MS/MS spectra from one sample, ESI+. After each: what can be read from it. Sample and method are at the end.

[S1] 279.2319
minor (5-25%): 137.096. major (25-60%): 81.070 [C6H9+ (loss of C12H22O2)] / 107.086 [C8H11+ (loss of C10H20O2)] / 121.101 / 123.117 / 149.133 [C11H17+ (loss of C7H14O2)] / 279.231 [C18H31O2+ (precursor)]. dominant (>60%): 95.086 [C7H11+ (loss of C11H20O2)] / 109.102 [C8H13+ (loss of C10H18O2)] / 247.169.
-> Ion formula C18H31O2+; adduct and structure open. (p = 1.00). RT 10.3 min.

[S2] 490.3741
trace (<5%): 86.097. minor (5-25%): 132.102 [C6H14NO2+]. dominant (>60%): 104.107 [C5H14NO+] / 490.374 [C26H52NO7+ (precursor)].
-> Ion formula C26H52NO7+; adduct and structure open. (p = 0.99). RT 10.3 min.

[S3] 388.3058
major (25-60%): 81.070 [C6H9+] / 97.102 [C7H13+] / 101.060 [C5H9O2+] / 107.086 [C8H11+] / 121.101. dominant (>60%): 83.086 [C6H11+] / 95.086 [C7H11+] / 109.101 [C8H13+] / 123.081 / 123.117.
-> Ion formula C21H42NO5+; adduct and structure open. (p = 1.00). RT 10.3 min.

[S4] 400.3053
major (25-60%): 107.086 [C8H11+] / 113.060 [C6H9O2+] / 121.101 / 123.117 / 135.117 / 305.247 / 333.242 / 337.274. dominant (>60%): 95.086 [C7H11+] / 109.101 [C8H13+].
-> Ion formula C22H42NO5+; adduct and structure open. (p = 1.00). RT 10.3 min.

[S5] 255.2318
major (25-60%): 81.070 [C6H9+ (loss of C10H22O2)] / 107.086 [C8H11+ (loss of C8H20O2)] / 121.101 / 135.117 / 137.133 [C10H17+ (loss of C6H14O2)] / 149.133 / 177.164 [C13H21+ (loss of C3H10O2)]. dominant (>60%): 95.086 [C7H11+ (loss of C9H20O2)] / 109.102 [C8H13+ (loss of C8H18O2)] / 123.117.
-> Ion formula C16H31O2+; adduct and structure open. (p = 1.00). RT 10.3 min.

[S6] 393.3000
major (25-60%): 81.070 [C6H9+] / 135.117 / 137.096 / 375.290 [C24H39O3+ (loss of H2O)]. dominant (>60%): 95.086 [C7H11+] / 107.086 [C8H11+] / 109.102 [C8H13+] / 121.101 / 123.081 / 123.117.
-> Ion formula C24H41O4+; adduct and structure open. (p = 0.99). RT 10.4 min.

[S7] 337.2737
major (25-60%): 81.071 [C6H9+] / 83.086 [C6H11+] / 107.086 [C8H11+] / 121.101 / 123.081 / 123.117 / 135.117 / 149.133 [C11H17+ (loss of C10H20O3)]. dominant (>60%): 95.086 [C7H11+] / 109.102 [C8H13+].
-> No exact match. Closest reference: MG 16:1 ([M+H-H2O]+ 311.2581), shifted by +26.0157 (+C2H2). Ion formula C21H37O3+. Most simply C2H2 more (two carbons and a double bond), position undetermined. The link is tentative. Possibly an in-source product of S4. RT 10.3 min.

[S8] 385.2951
major (25-60%): 81.070 [C6H9+] / 83.086 [C6H11+] / 107.086 [C8H11+] / 121.101 / 135.117 / 321.279 / 331.263 [C22H35O2+ (loss of 3 H2O)]. dominant (>60%): 95.086 [C7H11+] / 109.102 [C8H13+] / 123.117.
-> Likely formula C22H40O5 ([M+H]+, ion C22H41O5+). (p = 0.87). RT 10.3 min.

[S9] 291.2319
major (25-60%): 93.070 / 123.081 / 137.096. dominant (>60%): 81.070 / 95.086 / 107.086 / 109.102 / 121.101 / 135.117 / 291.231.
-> No confident match or formula. RT 10.3 min.

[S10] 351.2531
major (25-60%): 81.071 [C6H9+] / 107.086 [C8H11+] / 119.086 [C9H11+] / 123.117 / 137.096 / 333.242. dominant (>60%): 95.086 [C7H11+] / 109.102 [C8H13+] / 121.101 / 123.081.
-> Ion formula C21H35O4+; adduct and structure open. (p = 1.00). RT 10.3 min.

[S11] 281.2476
major (25-60%): 81.070 [C6H9+] / 107.086 [C8H11+ (loss of C10H22O2)] / 111.117 [C8H15+ (loss of C10H18O2)] / 121.101 / 137.132 [C10H17+ (loss of C8H16O2)]. dominant (>60%): 83.086 [C6H11+ (loss of C12H22O2)] / 95.086 [C7H11+ (loss of C11H22O2)] / 97.102 [C7H13+ (loss of C11H20O2)] / 109.102 [C8H13+ (loss of C10H20O2)] / 123.117.
-> Ion formula C18H33O2+; adduct and structure open. (p = 1.00). RT 10.4 min.

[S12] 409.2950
major (25-60%): 81.070 [C6H9+] / 107.086 [C8H11+] / 123.117 / 135.117 / 137.096 / 373.273. dominant (>60%): 95.086 [C7H11+] / 109.102 [C8H13+] / 121.101 / 123.081.
-> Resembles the [M+H]+ spectrum of 6-Oxocativic acid (CC1=CC(=O)C2C(C)(C)CCCC2(C)C1CCC(C)CC(=O)O, m/z 321.2424); the precursor differs by +C4H8O2. Ion C24H41O5+, neutral C24H40O5. The scaffold is a hypothesis. RT 10.3 min.

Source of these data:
Source given for the study: environmental samples
Acquired on: Q Exactive
Study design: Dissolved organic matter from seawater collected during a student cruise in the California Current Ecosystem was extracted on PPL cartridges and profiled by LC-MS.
Material: seawater dissolved organic matter
Extract: solid-phase extraction, PPL cartridge
Setting: California Current Ecosystem, open ocean
Data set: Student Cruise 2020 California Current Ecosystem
